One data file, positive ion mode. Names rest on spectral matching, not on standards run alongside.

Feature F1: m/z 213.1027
strong (>30%): 169.0759 [C11H9N2+ loss of C2H4O] 198.0792 [C12H10N2O+•] 213.1015 [precursor]
medium (5-30%): 93.0560 142.0637 144.0684 144.0814 [C10H10N+ loss of C3H3NO] 153.0443 170.0831 [C11H10N2+•] 171.0884
[M+H]+ of C13H12N2O. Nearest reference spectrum Harmine, Cc1nccc2c1[nH]c1cc(OC)ccc12; the fit is partial, so an isomer is as likely. Belongs to Alkaloids and derivatives > Harmala alkaloids. Observed at 25.0 min.

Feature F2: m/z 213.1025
strong (>30%): 213.1025 [precursor]
medium (5-30%): 155.0607 [C10H7N2+ loss of C3H6O] 169.0765 [C11H9N2+ loss of C2H4O] 170.0843 [C11H10N2+•] 198.0794 [C12H10N2O+•] 199.0839
weak (<5%): 95.0044 144.0814 [C10H10N+ loss of C3H3NO] 168.0666 172.1856
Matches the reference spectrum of Harmine. Formula C13H12N2O, ion [M+H]+, structure COc1ccc2c(c1)[nH]c1c(C)nccc12. Observed at 25.0 min.

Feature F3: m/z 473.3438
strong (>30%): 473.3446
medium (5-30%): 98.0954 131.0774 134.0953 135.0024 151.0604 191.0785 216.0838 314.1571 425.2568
Unknown. Observed at 25.1 min.

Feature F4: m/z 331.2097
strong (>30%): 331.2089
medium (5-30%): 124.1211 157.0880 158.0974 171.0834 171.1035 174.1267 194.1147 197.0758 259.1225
No confident match or formula. Observed at 25.1 min.

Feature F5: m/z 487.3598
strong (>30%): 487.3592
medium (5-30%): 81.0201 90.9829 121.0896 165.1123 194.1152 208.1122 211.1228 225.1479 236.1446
No confident match or formula. Observed at 25.1 min.

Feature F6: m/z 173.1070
strong (>30%): 173.1077 [precursor]
medium (5-30%): 89.0381 [C7H5+ loss of C4H8N2] 91.0565 103.0543 [C8H7+ loss of C3H6N2] 105.0436 106.0653 [C7H8N+ loss of C4H5N] 117.0578 [C8H7N+•] 130.0656 [C9H8N+ loss of C2H5N] 132.0809 [C9H10N+ loss of C2H3N] 144.0683 [C9H8N2+•]
Ion formula C11H13N2+; adduct and structure open. Confidence 0.99. Observed at 25.1 min.

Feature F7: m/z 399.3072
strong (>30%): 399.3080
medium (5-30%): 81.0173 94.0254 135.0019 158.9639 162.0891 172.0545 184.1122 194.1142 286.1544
Not annotated. Observed at 25.1 min.

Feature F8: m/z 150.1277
strong (>30%): 134.0973 [C9H12N+ loss of CH4] 150.1282 [precursor]
medium (5-30%): 64.9269 67.0550 [C5H7+ loss of C5H9N] 79.0530 106.0658 [C7H8N+ loss of C3H8] 107.0727 [C7H9N+•] 120.0816 [C8H10N+ loss of C2H6] 122.0967 [C8H12N+ loss of C2H4] 136.1094
Ion formula C10H16N+; adduct and structure open. Confidence 0.98. Observed at 25.1 min.

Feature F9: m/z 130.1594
strong (>30%): 88.1122 [C5H14N+ loss of C3H6] 130.1601 [precursor]
medium (5-30%): 46.0638 59.0586 60.0431 84.0822 86.0380 89.1167
Ion formula C8H20N+; adduct and structure open. Likely class: Organonitrogen compounds. Confidence 0.99. Observed at 25.2 min.

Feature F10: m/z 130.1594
strong (>30%): 88.1118 [C5H14N+ loss of C3H6] 130.1593 [precursor]
medium (5-30%): 46.0653 [C2H8N+ loss of C6H12] 59.0598 60.0439 74.0984 83.0602 86.0452 86.0970 [C5H12N+ loss of C3H8] 98.0457
Ion formula C8H20N+; adduct and structure open. Confidence 0.99. Observed at 25.2 min.

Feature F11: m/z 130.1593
strong (>30%): 88.1116 [C5H14N+ loss of C3H6] 130.1591 [precursor]
medium (5-30%): 46.0645 [C2H8N+ loss of C6H12] 59.0621 60.0430 69.0699 [C5H9+ loss of C3H11N] 70.0674 74.0950 83.0595
weak (<5%): 89.1078
Ion formula C8H20N+; adduct and structure open. Likely class: Organonitrogen compounds. Confidence 1.00. Observed at 25.2 min.

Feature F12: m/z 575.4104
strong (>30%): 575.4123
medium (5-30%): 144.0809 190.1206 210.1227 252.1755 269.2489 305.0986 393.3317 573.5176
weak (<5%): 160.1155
Unassigned. Observed at 25.2 min.

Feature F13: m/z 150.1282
strong (>30%): 150.1284 [precursor]
medium (5-30%): 107.0724 [C7H9N+•] 108.9007 120.0796 134.0971 [C9H12N+ loss of CH4] 135.1039 [C9H13N+•]
weak (<5%): 79.0538 [C6H7+ loss of C4H9N] 91.0534 [C7H7+ loss of C3H9N] 120.0934 [C9H12+•] 133.9575
Ion formula C10H16N+; adduct and structure open. Confidence 0.99. Observed at 25.2 min.

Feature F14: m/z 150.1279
strong (>30%): 106.0640 135.1043 [C9H13N+•] 150.1292 [precursor]
medium (5-30%): 77.0371 79.0546 [C6H7+ loss of C4H9N] 105.0601 108.9011 122.0968 [C8H12N+ loss of C2H4] 123.0980 134.0960 [C9H12N+ loss of CH4]
Ion formula C10H16N+; adduct and structure open. Confidence 0.99. Observed at 25.3 min.

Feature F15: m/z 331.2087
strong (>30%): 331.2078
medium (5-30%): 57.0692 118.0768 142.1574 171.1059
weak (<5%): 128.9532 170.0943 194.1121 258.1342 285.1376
No annotation. Observed at 25.4 min.

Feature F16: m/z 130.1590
strong (>30%): 59.0604 88.1113 [C5H14N+ loss of C3H6] 130.1592 [precursor]
medium (5-30%): 46.0648 [C2H8N+ loss of C6H12] 60.0440 70.0725 83.0628 87.0541
Ion formula C8H20N+; adduct and structure open. Likely class: Organonitrogen compounds. Confidence 0.99. Observed at 25.4 min.

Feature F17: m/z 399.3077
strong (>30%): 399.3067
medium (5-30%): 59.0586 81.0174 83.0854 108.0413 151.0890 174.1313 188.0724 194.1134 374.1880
Not annotated. Observed at 25.4 min.

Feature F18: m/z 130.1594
strong (>30%): 88.1119 [C5H14N+ loss of C3H6] 130.1595 [precursor]
medium (5-30%): 46.0642 [C2H8N+ loss of C6H12] 59.0600 83.0595 89.1156
weak (<5%): 58.0725 60.0444 60.0622 86.0963
Ion formula C8H20N+; adduct and structure open. Confidence 0.99. Observed at 25.4 min.

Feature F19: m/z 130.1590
strong (>30%): 88.1116 [C5H14N+ loss of C3H6] 130.1602 [precursor]
medium (5-30%): 46.0636 59.0593 60.0440 83.0589 84.0807 86.0956 [C5H12N+ loss of C3H8] 89.1164 104.0246
Ion formula C8H20N+; adduct and structure open. Likely class: Organonitrogen compounds. Confidence 0.99. Observed at 25.4 min.

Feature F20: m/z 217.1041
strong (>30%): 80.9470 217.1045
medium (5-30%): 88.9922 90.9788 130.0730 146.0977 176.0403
No confident match or formula. Observed at 25.4 min.

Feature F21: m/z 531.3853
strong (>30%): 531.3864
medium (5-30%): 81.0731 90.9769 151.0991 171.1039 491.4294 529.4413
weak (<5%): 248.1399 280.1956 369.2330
Unknown. Observed at 25.4 min.

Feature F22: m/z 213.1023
strong (>30%): 169.0774 170.0841 [C11H10N2+•] 213.1030 [precursor]
medium (5-30%): 115.0542 [C9H7+ loss of C4H6N2O] 117.0558 129.0510 144.0822 153.0522 155.0600 [C10H7N2+ loss of C3H6O] 198.0786 [C12H10N2O+•]
Neutral formula C13H12N2O ([M+H]+); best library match Harmine, SMILES COc1ccc2c(c1)[nH]c1c(C)nccc12. Observed at 25.5 min.

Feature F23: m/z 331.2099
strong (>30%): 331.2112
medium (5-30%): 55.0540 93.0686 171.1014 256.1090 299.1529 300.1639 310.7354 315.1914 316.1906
Not annotated. Observed at 25.5 min.

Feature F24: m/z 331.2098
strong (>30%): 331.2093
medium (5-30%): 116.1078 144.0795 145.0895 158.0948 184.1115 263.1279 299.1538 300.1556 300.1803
Not annotated. Observed at 25.5 min.

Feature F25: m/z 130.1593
strong (>30%): 88.1115 [C5H14N+ loss of C3H6] 130.1595 [precursor]
medium (5-30%): 46.0636 59.0597 60.0450 83.0594
weak (<5%): 60.0639 74.0965 86.0963 89.1165
Ion formula C8H20N+; adduct and structure open. Likely class: Organonitrogen compounds. Confidence 0.99. Observed at 25.6 min.

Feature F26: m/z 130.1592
strong (>30%): 88.1115 [C5H14N+ loss of C3H6] 130.1595 [precursor]
medium (5-30%): 57.0714 59.0599 60.0439 83.0598
weak (<5%): 46.0643 [C2H8N+ loss of C6H12] 74.0952 84.0628 87.0551
Ion formula C8H20N+; adduct and structure open. Likely class: Organonitrogen compounds. Confidence 0.99. Observed at 25.6 min.

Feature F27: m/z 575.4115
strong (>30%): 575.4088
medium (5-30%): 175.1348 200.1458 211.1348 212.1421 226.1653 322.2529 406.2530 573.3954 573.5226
No annotation. Observed at 25.7 min.

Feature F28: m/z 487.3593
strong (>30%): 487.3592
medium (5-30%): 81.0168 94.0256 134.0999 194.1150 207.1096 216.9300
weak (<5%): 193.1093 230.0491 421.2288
No annotation. Observed at 25.8 min.

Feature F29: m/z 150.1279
strong (>30%): 150.1282 [precursor]
medium (5-30%): 77.0393 [C6H5+ loss of C4H11N] 105.0417 106.0645 [C7H8N+ loss of C3H8] 107.0733 [C7H9N+•] 117.0569 120.0816 [C8H10N+ loss of C2H6] 122.0963 [C8H12N+ loss of C2H4] 134.0933 135.1037 [C9H13N+•]
Ion formula C10H16N+; adduct and structure open. Confidence 0.99. Observed at 25.8 min.

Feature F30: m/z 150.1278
strong (>30%): 150.1281 [precursor]
medium (5-30%): 79.0526 91.0535 [C7H7+ loss of C3H9N] 93.0707 [C7H9+ loss of C3H7N] 106.0642 [C7H8N+ loss of C3H8] 107.0716 120.0801 [C8H10N+ loss of C2H6] 122.0964 [C8H12N+ loss of C2H4] 134.0955 135.1050 [C9H13N+•]
Ion formula C10H16N+; adduct and structure open. Confidence 0.94. Observed at 25.8 min.

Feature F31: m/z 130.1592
strong (>30%): 88.1120 [C5H14N+ loss of C3H6] 130.1598 [precursor]
medium (5-30%): 46.0642 [C2H8N+ loss of C6H12] 59.0593 60.0443 60.0632 83.0591
weak (<5%): 57.0692 84.0828 86.0955 [C5H12N+ loss of C3H8]
Ion formula C8H20N+; adduct and structure open. Likely class: Organonitrogen compounds. Confidence 0.99. Observed at 25.8 min.

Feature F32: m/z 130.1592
strong (>30%): 88.1118 [C5H14N+ loss of C3H6] 130.1590 [precursor]
medium (5-30%): 46.0645 [C2H8N+ loss of C6H12] 59.0594 60.0441 83.0611
weak (<5%): 85.9974 89.1158
Ion formula C8H20N+; adduct and structure open. Likely class: Organonitrogen compounds. Confidence 0.99. Observed at 25.8 min.

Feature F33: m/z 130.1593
strong (>30%): 88.1122 [C5H14N+ loss of C3H6] 130.1598 [precursor]
medium (5-30%): 46.0641 59.0608 60.0437 83.0600 86.0960 [C5H12N+ loss of C3H8]
weak (<5%): 75.0242 84.0809
Ion formula C8H20N+; adduct and structure open. Likely class: Organonitrogen compounds. Confidence 0.99. Observed at 25.9 min.

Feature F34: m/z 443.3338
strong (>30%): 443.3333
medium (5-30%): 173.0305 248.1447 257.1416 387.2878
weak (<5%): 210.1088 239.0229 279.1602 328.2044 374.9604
No annotation. Observed at 25.9 min.

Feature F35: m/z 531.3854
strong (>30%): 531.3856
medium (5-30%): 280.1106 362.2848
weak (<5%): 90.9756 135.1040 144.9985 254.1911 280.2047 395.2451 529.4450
No annotation. Observed at 25.9 min.

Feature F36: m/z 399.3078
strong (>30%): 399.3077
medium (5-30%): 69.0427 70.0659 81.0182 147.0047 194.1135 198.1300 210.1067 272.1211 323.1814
Unknown. Observed at 25.9 min.

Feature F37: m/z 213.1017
strong (>30%): 169.0762 [C11H9N2+ loss of C2H4O] 213.1022 [precursor]
medium (5-30%): 72.0807 93.0711 128.0529 144.0665 144.0814 [C10H10N+ loss of C3H3NO] 170.0835 [C11H10N2+•] 198.0788 [C12H10N2O+•]
weak (<5%): 105.0712
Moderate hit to Harmine, COc1ccc2c(c1)[nH]c1c(C)nccc12; C13H12N2O as [M+H]+. The formula is firmer than the structure. Observed at 25.9 min.

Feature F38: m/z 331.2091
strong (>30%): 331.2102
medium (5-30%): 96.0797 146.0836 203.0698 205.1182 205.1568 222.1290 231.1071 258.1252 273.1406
Unknown. Observed at 25.9 min.

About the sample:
Organism: Pseudomonas aeruginosa
Acquired on: timsTOF Pro
This injection: extract: methanol; method: reversed-phase C18 LC-MS, ESI positive, timsTOF Pro; time: grown to OD600 about 2; material: bacterial cell pellet; medium: LB medium; strain: isolate ESP088
Project: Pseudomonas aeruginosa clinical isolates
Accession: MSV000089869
